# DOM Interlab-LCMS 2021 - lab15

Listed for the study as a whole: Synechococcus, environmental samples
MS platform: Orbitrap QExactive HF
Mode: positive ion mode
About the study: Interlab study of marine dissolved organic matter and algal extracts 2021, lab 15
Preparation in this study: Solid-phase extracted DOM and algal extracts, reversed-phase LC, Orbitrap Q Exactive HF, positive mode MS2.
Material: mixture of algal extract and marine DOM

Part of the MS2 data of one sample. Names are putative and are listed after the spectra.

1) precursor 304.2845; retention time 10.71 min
[56.0502] 4 [C3H6N+]
[57.0706] 5 [C4H9+]
[58.0659] 5 [C3H8N+]
[60.0451] 1 [C2H6NO+]
[71.0862] 6 [C5H11+]
[74.0607] 10 [C3H8NO+]
[85.1018] 3 [C6H13+]
[86.0606] 3 [C4H8NO+]
[104.0710] 1
[118.0865] 3 [C5H12NO2+]
[122.0815] 34 [C4H12NO3+]
[244.1425] 1
[256.2635] 4 [C16H34NO+ (CH4O2 lost)]
[304.2848] 100 [precursor]
2) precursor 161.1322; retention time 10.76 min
[67.0549] 2 [C5H7+ (C7H10 lost)]
[69.0705] 1 [C5H9+ (C7H8 lost)]
[79.0548] 1 [C6H7+ (C6H10 lost)]
[81.0705] 3 [C6H9+ (C6H8 lost)]
[91.0548] 6 [C7H7+ (C5H10 lost)]
[93.0704] 3 [C7H9+ (C5H8 lost)]
[95.0861] 2 [C7H11+ (C5H6 lost)]
[105.0703] 14 [C8H9+ (C4H8 lost)]
[107.0858] 1 [C8H11+ (C4H6 lost)]
[117.0703] 1
[119.0858] 26 [C9H11+ (C3H6 lost)]
[133.0649] 2
[133.1013] 20 [C10H13+ (C2H4 lost)]
[143.0855] 2
[146.0727] 1
[159.1168] 1
[161.1326] 100 [precursor]
3) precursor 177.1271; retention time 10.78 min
[67.0549] 1 [C5H7+]
[69.0706] 1 [C5H9+]
[79.0549] 1 [C6H7+ (C6H10O lost)]
[81.0705] 2 [C6H9+ (C6H8O lost)]
[83.0498] 1 [C5H7O+ (C7H10 lost)]
[91.0547] 1 [C7H7+ (C5H10O lost)]
[93.0704] 5 [C7H9+ (C5H8O lost)]
[95.0496] 1 [C6H7O+ (C6H10 lost)]
[95.0860] 1 [C7H11+ (C5H6O lost)]
[97.0653] 2 [C6H9O+ (C6H8 lost)]
[98.9846] 4
[105.0703] 2 [C8H9+ (C4H8O lost)]
[107.0859] 3 [C8H11+ (C4H6O lost)]
[117.0702] 3 [C9H9+ (C3H8O lost)]
[119.0858] 1 [C9H11+ (C3H6O lost)]
[121.0650] 2 [C8H9O+ (C4H8 lost)]
[121.1015] 4 [C9H13+ (C3H4O lost)]
[131.0857] 4 [C10H11+ (C2H6O lost)]
[133.1013] 4 [C10H13+ (C2H4O lost)]
[135.0805] 3 [C9H11O+ (C3H6 lost)]
[135.1169] 3 [C10H15+ (C2H2O lost)]
[145.0648] 1
[149.0598] 1
[149.0962] 4 [C10H13O+ (C2H4 lost)]
[149.1326] 3 [C11H17+ (CO lost)]
[159.0805] 2
[159.1169] 13 [C12H15+ (H2O lost)]
[177.1276] 100 [precursor]
4) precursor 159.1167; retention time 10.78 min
[67.0549] 1
[79.0549] 1
[81.0705] 1 [C6H9+ (C6H6 lost)]
[91.0547] 2 [C7H7+ (C5H8 lost)]
[95.0496] 1
[105.0703] 3 [C8H9+ (C4H6 lost)]
[117.0702] 8 [C9H9+ (C3H6 lost)]
[117.9598] 1
[119.0858] 1 [C9H11+ (C3H4 lost)]
[129.0700] 1 [C10H9+ (C2H6 lost)]
[130.0780] 1
[131.0857] 17 [C10H11+ (C2H4 lost)]
[135.9702] 1
[144.0570] 1
[144.0935] 4 [C11H12+•]
[157.1013] 1
[159.1170] 100 [precursor]
5) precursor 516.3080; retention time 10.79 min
[86.0970] 11 [C5H12N+]
[104.1074] 59 [C5H14NO+]
[124.9999] 6 [C2H6O4P+]
[184.0734] 100 [C5H15NO4P+]
[498.2962] 6
[516.3057] 19 [precursor]
6) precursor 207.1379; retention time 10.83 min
[81.0705] 4 [C6H9+]
[91.0547] 6 [C7H7+]
[93.0704] 4 [C7H9+]
[95.0861] 3 [C7H11+]
[97.0653] 4 [C6H9O+]
[105.0703] 5 [C8H9+]
[109.0651] 9 [C7H9O+ (C6H10O lost)]
[119.0857] 10 [C9H11+ (C4H8O2 lost)]
[123.0806] 16 [C8H11O+ (C5H8O lost)]
[133.0649] 3 [C9H9O+ (C4H10O lost)]
[133.1013] 8 [C10H13+ (C3H6O2 lost)]
[145.1013] 4 [C11H13+ (C2H6O2 lost)]
[147.0805] 13 [C10H11O+ (C3H8O lost)]
[147.1169] 13 [C11H15+ (C2H4O2 lost)]
[151.0754] 3 [C9H11O2+ (C4H8 lost)]
[161.0961] 5 [C11H13O+ (C2H6O lost)]
[161.1325] 15 [C12H17+ (CH2O2 lost)]
[165.0911] 5 [C10H13O2+ (C3H6 lost)]
[165.1273] 3 [C11H17O+ (C2H2O lost)]
[171.1168] 6 [C13H15+ (2 H2O lost)]
[175.0752] 4
[179.0855] 5
[179.1066] 4 [C11H15O2+ (C2H4 lost)]
[179.1430] 4 [C12H19O+ (CO lost)]
[189.0909] 6
[189.1273] 12 [C13H17O+ (H2O lost)]
[192.0934] 12
[207.1379] 100 [precursor]
7) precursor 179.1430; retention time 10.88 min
[67.0550] 1 [C5H7+]
[81.0705] 2 [C6H9+ (C6H10O lost)]
[83.0498] 1 [C5H7O+ (C7H12 lost)]
[91.0548] 1 [C7H7+ (C5H12O lost)]
[93.0705] 2 [C7H9+ (C5H10O lost)]
[95.0496] 1 [C6H7O+ (C6H12 lost)]
[95.0861] 5 [C7H11+ (C5H8O lost)]
[97.0652] 1 [C6H9O+ (C6H10 lost)]
[105.0703] 2 [C8H9+ (C4H10O lost)]
[107.0860] 2 [C8H11+ (C4H8O lost)]
[109.0652] 3 [C7H9O+ (C5H10 lost)]
[109.1016] 3 [C8H13+ (C4H6O lost)]
[119.0858] 5 [C9H11+ (C3H8O lost)]
[121.1014] 2 [C9H13+ (C3H6O lost)]
[123.0807] 5 [C8H11O+ (C4H8 lost)]
[133.0651] 1
[133.1013] 4 [C10H13+ (C2H6O lost)]
[135.1169] 2 [C10H15+ (C2H4O lost)]
[137.0598] 1
[137.0962] 5 [C9H13O+ (C3H6 lost)]
[137.1324] 1 [C10H17+ (C2H2O lost)]
[146.9612] 1
[151.0755] 1
[151.1118] 2 [C10H15O+ (C2H4 lost)]
[161.0597] 1
[161.0962] 3
[161.1325] 4 [C12H17+ (H2O lost)]
[179.1432] 100 [precursor]
8) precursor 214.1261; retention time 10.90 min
[57.0707] 20 [C4H9+ from *CCCC]
[71.0862] 26 [C5H11+ from *CCCCC]
[102.0014] 100 [C3H4NOS+]
[158.0497] 13
[158.1045] 3
[214.1255] 100 [precursor]
9) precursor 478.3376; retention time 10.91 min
[60.0452] 24 [C2H6NO+]
[67.0550] 3 [C5H7+]
[81.0706] 8 [C6H9+]
[85.0292] 4 [C4H5O2+]
[95.0861] 7 [C7H11+]
[97.0289] 4 [C5H5O2+]
[97.1018] 3 [C7H13+]
[102.0553] 7 [C4H8NO2+]
[109.1017] 6 [C8H13+]
[126.0554] 3 [C6H8NO2+]
[141.0184] 7 [C6H5O4+]
[158.0452] 5 [C6H8NO4+]
[176.0555] 5 [C6H10NO5+]
[254.2846] 7 [C17H36N+]
[266.2847] 12 [C18H36N+]
[284.2949] 62 [C18H38NO+]
[302.3052] 39 [C18H40NO2+]
[303.3323] 5
[308.2954] 6 [C20H38NO+]
[326.3055] 20 [C20H40NO2+]
[344.3160] 12 [C20H42NO3+]
[367.3084] 22
[412.3074] 4 [C23H42NO5+ (CH6O3 lost)]
[414.3203] 3
[424.3039] 4
[442.3181] 11 [C24H44NO6+ (2 H2O lost)]
[460.3268] 20 [C24H46NO7+ (H2O lost)]
[478.3376] 100 [precursor]
10) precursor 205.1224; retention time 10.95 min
[81.0705] 4 [C6H9+]
[93.0704] 2 [C7H9+]
[107.0859] 2 [C8H11+ (C5H6O2 lost)]
[117.0702] 2 [C9H9+ (C4H8O2 lost)]
[119.0857] 1 [C9H11+ (C4H6O2 lost)]
[121.0650] 2 [C8H9O+ (C5H8O lost)]
[125.0599] 4 [C7H9O2+ (C6H8 lost)]
[131.0856] 4 [C10H11+ (C3H6O2 lost)]
[133.1012] 1 [C10H13+ (C3H4O2 lost)]
[135.0805] 2 [C9H11O+ (C4H6O lost)]
[135.1171] 1 [C10H15+ (C3H2O2 lost)]
[143.0704] 2
[145.0650] 2 [C10H9O+ (C3H8O lost)]
[145.1012] 12 [C11H13+ (C2H4O2 lost)]
[149.0598] 2 [C9H9O2+ (C4H8 lost)]
[149.0961] 2 [C10H13O+ (C3H4O lost)]
[159.0805] 2 [C11H11O+ (C2H6O lost)]
[159.1169] 8 [C12H15+ (CH2O2 lost)]
[161.0963] 2 [C11H13O+ (C2H4O lost)]
[163.0753] 3 [C10H11O2+ (C3H6 lost)]
[163.1117] 4 [C11H15O+ (C2H2O lost)]
[169.1012] 3 [C13H13+ (2 H2O lost)]
[173.0961] 1 [C12H13O+ (CH4O lost)]
[177.0911] 3 [C11H13O2+ (C2H4 lost)]
[177.1274] 9 [C12H17O+ (CO lost)]
[187.1118] 13 [C13H15O+ (H2O lost)]
[187.1482] 2
[205.1224] 100 [precursor]
11) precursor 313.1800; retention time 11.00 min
[157.1013] 3 [C12H13+]
[159.0805] 6 [C11H11O+]
[183.1170] 4 [C14H15+]
[185.0963] 8 [C13H13O+]
[197.0961] 5 [C14H13O+]
[197.1324] 4 [C15H17+]
[207.1169] 3 [C16H15+]
[211.1119] 7 [C15H15O+]
[211.1482] 4 [C16H19+]
[225.0912] 4 [C15H13O2+ (C5H12O lost)]
[225.1274] 8 [C16H17O+ (C4H8O2 lost)]
[225.1638] 3 [C17H21+ (C3H4O3 lost)]
[235.1116] 3 [C17H15O+ (C3H10O2 lost)]
[239.1068] 7 [C16H15O2+ (C4H10O lost)]
[239.1429] 8 [C17H19O+ (C3H6O2 lost)]
[253.0854] 4
[253.1223] 15 [C17H17O2+ (C3H8O lost)]
[253.1586] 10 [C18H21O+ (C2H4O2 lost)]
[267.1381] 7 [C18H19O2+ (C2H6O lost)]
[267.1743] 6 [C19H23O+ (CH2O2 lost)]
[271.1333] 4 [C17H19O3+ (C3H6 lost)]
[281.1171] 5
[281.1541] 4 [C19H21O2+ (CH4O lost)]
[285.1481] 6
[285.1852] 4 [C19H25O2+ (CO lost)]
[295.1331] 6
[295.1690] 7
[313.1792] 100 [precursor]
12) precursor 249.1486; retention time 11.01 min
[57.0706] 11 [C4H9+]
[121.0650] 2 [C8H9O+]
[123.0807] 2
[147.1169] 2 [C11H15+]
[151.0753] 2
[161.1325] 2
[165.0911] 12 [C10H13O2+ (C5H8O lost)]
[165.1274] 7 [C11H17O+ (C4H4O2 lost)]
[179.1430] 2 [C12H19O+ (C3H2O2 lost)]
[189.1274] 4 [C13H17O+ (C2H4O2 lost)]
[193.0860] 3 [C11H13O3+ (C4H8 lost)]
[207.1381] 55 [C13H19O2+ (C2H2O lost)]
[249.1487] 100 [precursor]
13) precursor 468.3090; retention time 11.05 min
[60.0815] 3
[86.0970] 10 [C5H12N+]
[104.1075] 60 [C5H14NO+]
[125.0000] 5 [C2H6O4P+]
[184.0734] 100 [C5H15NO4P+]
[285.2422] 5
[450.2975] 9
[468.3084] 27 [precursor]
14) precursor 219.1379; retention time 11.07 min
[105.0702] 2
[107.0859] 3 [C8H11+]
[117.0702] 2
[119.0858] 5 [C9H11+]
[121.1013] 2
[131.0856] 11 [C10H11+ (C4H8O2 lost)]
[133.1012] 3 [C10H13+ (C4H6O2 lost)]
[135.0806] 2
[145.1012] 16 [C11H13+ (C3H6O2 lost)]
[147.1170] 2
[149.0962] 2 [C10H13O+ (C4H6O lost)]
[159.0805] 7 [C11H11O+ (C3H8O lost)]
[159.1168] 11 [C12H15+ (C2H4O2 lost)]
[163.0755] 2 [C10H11O2+ (C4H8 lost)]
[163.1116] 2
[173.0960] 3 [C12H13O+ (C2H6O lost)]
[173.1326] 60 [C13H17+ (CH2O2 lost)]
[177.0909] 4 [C11H13O2+ (C3H6 lost)]
[177.1274] 2 [C12H17O+ (C2H2O lost)]
[191.1066] 3 [C12H15O2+ (C2H4 lost)]
[191.1430] 7 [C13H19O+ (CO lost)]
[201.0909] 2
[201.1273] 6 [C14H17O+ (H2O lost)]
[204.0934] 2
[219.1380] 100 [precursor]
15) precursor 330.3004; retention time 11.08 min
[57.0706] 2 [C4H9+]
[71.0862] 2 [C5H11+]
[87.0446] 30 [C4H7O2+]
[88.0762] 10 [C4H10NO+]
[148.0970] 2 [C6H14NO3+]
[244.2634] 2 [C15H34NO+ (C4H6O2 lost)]
[270.1585] 2
[270.2790] 22 [C17H36NO+ (C2H4O2 lost)]
[312.1660] 1
[330.3002] 100 [precursor]
16) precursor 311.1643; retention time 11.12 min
[81.0704] 4 [C6H9+]
[83.0860] 3 [C6H11+]
[95.0860] 3 [C7H11+]
[181.1011] 3 [C14H13+]
[195.1169] 5 [C15H15+]
[209.0961] 4 [C15H13O+]
[209.1325] 7 [C16H17+]
[223.1117] 6 [C16H15O+ (C4H8O2 lost)]
[223.1480] 7 [C17H19+ (C3H4O3 lost)]
[233.1321] 4
[237.0911] 4 [C16H13O2+ (C4H10O lost)]
[237.1273] 26 [C17H17O+ (C3H6O2 lost)]
[237.1639] 5 [C18H21+ (C2H2O3 lost)]
[241.1219] 3
[251.1065] 9 [C17H15O2+ (C3H8O lost)]
[251.1429] 14 [C18H19O+ (C2H4O2 lost)]
[251.1792] 4
[255.1380] 3 [C17H19O2+ (C3H4O lost)]
[265.1220] 4
[265.1587] 6 [C19H21O+ (CH2O2 lost)]
[269.1172] 4 [C17H17O3+ (C3H6 lost)]
[269.1534] 5 [C18H21O2+ (C2H2O lost)]
[279.1379] 10 [C19H19O2+ (CH4O lost)]
[283.1323] 7
[283.1692] 6 [C19H23O2+ (CO lost)]
[293.1173] 4
[293.1536] 8 [C20H21O2+ (H2O lost)]
[311.1642] 100 [precursor]
17) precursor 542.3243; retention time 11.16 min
[60.0815] 3
[86.0971] 11 [C5H12N+]
[104.1074] 51 [C5H14NO+]
[125.0001] 5 [C2H6O4P+]
[184.0734] 100 [C5H15NO4P+]
[220.0134] 3
[303.3301] 3
[524.3126] 7
[542.3212] 25 [precursor]
18) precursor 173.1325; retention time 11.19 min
[81.0705] 1
[91.0547] 2 [C7H7+ (C6H10 lost)]
[93.0704] 1 [C7H9+ (C6H8 lost)]
[95.0860] 1
[105.0702] 2 [C8H9+ (C5H8 lost)]
[117.0702] 3 [C9H9+ (C4H8 lost)]
[119.0857] 1 [C9H11+ (C4H6 lost)]
[131.0857] 20 [C10H11+ (C3H6 lost)]
[145.0648] 1
[145.1012] 10 [C11H13+ (C2H4 lost)]
[155.0854] 1
[158.0726] 1
[158.1091] 2
[171.1167] 1
[173.1327] 100 [precursor]
19) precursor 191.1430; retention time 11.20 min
[81.0704] 2 [C6H9+]
[83.0862] 1 [C6H11+]
[91.0548] 1 [C7H7+]
[93.0704] 3 [C7H9+ (C6H10O lost)]
[95.0860] 2 [C7H11+ (C6H8O lost)]
[97.0653] 1 [C6H9O+ (C7H10 lost)]
[105.0703] 1 [C8H9+ (C5H10O lost)]
[107.0859] 5 [C8H11+ (C5H8O lost)]
[109.0652] 1 [C7H9O+ (C6H10 lost)]
[109.1015] 1 [C8H13+ (C5H6O lost)]
[117.0704] 1 [C9H9+ (C4H10O lost)]
[119.0857] 1 [C9H11+ (C4H8O lost)]
[121.0649] 2 [C8H9O+ (C5H10 lost)]
[121.1014] 4 [C9H13+ (C4H6O lost)]
[131.0857] 8 [C10H11+ (C3H8O lost)]
[133.1013] 2 [C10H13+ (C3H6O lost)]
[135.0805] 3 [C9H11O+ (C4H8 lost)]
[135.1169] 4 [C10H15+ (C3H4O lost)]
[145.1013] 5 [C11H13+ (C2H6O lost)]
[147.1169] 3 [C11H15+ (C2H4O lost)]
[149.0962] 3 [C10H13O+ (C3H6 lost)]
[149.1326] 2 [C11H17+ (C2H2O lost)]
[163.0753] 2
[163.1118] 3 [C11H15O+ (C2H4 lost)]
[163.1481] 2 [C12H19+ (CO lost)]
[173.0961] 2
[173.1326] 19 [C13H17+ (H2O lost)]
[191.1432] 100 [precursor]
20) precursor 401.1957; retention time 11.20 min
[55.0550] 10 [C4H7+]
[83.0498] 6 [C5H7O+]
[101.0602] 17 [C5H9O2+]
[111.0445] 36 [C6H7O2+]
[115.0870] 11
[129.0548] 36 [C6H9O3+]
[130.0865] 4
[137.0962] 4 [C9H13O+]
[147.0653] 17 [C6H11O4+]
[183.1017] 12 [C10H15O3+]
[201.1122] 100 [C10H17O4+]
[255.1591] 8 [C14H23O4+]
[273.1700] 6 [C14H25O5+]
[323.1653] 3
[341.1736] 3
[369.3120] 3
[383.3269] 4
[401.1935] 46 [precursor]

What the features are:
1 (304.2845): The ion is C17H38NO3+.
2 (161.1322): The ion is C12H17+.
3 (177.1271): The ion is C12H17O+. (p = 1.00)
4 (159.1167): The ion is C12H15+.
5 (516.3080): [M+H]+ of LPC 18:4, C26H46NO7P (rule-based lipid annotation). Double-bond position and branching are not determined.
6 (207.1379): The ion is C13H19O2+. (p = 1.00)
7 (179.1430): The ion is C12H19O+. (p = 1.00)
8 (214.1261): [M+H]+ of C11H19NOS: Octhilinone, CCCCCCCCn1sccc1=O.
Candidates for C11H19NOS [M+H]+, with the chance of each: Octhilinone, CCCCCCCCn1sccc1=O: 0.95; other: 0.05
9 (478.3376): The ion is C24H48NO8+.
10 (205.1224): The ion is C13H17O2+.
11 (313.1800): The ion is C20H25O3+.
12 (249.1486): The ion is C15H21O3+. (p = 1.00)
13 (468.3090): Lipid: LPC 14:0 (C22H46NO7P, [M+H]+).
14 (219.1379): The ion is C14H19O2+.
15 (330.3004): The ion is C19H40NO3+. (p = 0.98).
Candidates for C19H39NO3 [M+H]+, with the chance of each: CCCCCCCCCCCCCN(CCO)CCOC(C)=O (in silico): 0.14; other: 0.86
16 (311.1643): The ion is C20H23O3+. (p = 1.00)
17 (542.3243): Level 3: LPC 20:5 | C28H48NO7P | [M+H]+. Double-bond position and branching are not determined.
18 (173.1325): The ion is C13H17+. (p = 0.99)
19 (191.1430): The ion is C13H19O+.
20 (401.1957): The ion is C21H30NaO6+. (p = 0.91)
